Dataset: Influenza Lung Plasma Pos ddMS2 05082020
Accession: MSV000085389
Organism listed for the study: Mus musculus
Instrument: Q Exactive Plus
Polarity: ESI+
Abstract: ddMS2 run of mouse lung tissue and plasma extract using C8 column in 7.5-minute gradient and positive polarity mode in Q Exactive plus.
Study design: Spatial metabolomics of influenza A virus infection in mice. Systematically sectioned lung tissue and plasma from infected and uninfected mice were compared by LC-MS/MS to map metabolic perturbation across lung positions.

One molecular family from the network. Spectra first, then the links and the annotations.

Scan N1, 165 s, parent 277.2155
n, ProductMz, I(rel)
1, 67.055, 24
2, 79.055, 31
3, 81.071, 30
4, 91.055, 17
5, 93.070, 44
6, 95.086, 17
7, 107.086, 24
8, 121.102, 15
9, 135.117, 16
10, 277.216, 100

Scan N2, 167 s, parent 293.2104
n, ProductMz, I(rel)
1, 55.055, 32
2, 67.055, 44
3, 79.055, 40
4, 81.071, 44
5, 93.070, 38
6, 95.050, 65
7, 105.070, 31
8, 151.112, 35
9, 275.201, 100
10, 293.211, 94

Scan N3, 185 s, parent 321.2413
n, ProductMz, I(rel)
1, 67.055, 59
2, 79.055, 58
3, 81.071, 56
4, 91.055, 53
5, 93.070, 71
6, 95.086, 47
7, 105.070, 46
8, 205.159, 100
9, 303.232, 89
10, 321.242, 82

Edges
N3 vs N2: delta m/z 28.031, +C2H4
N3 vs N1: delta m/z 44.026, +C2H4O

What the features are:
N3: Level 3: C20H32O3 | [M+H]+ | FA 20:4;O or isomer.
N2: Composition C18H29O3+; not identified further. (p = 1.00)
N1: Composition C18H29O2+; not identified further.
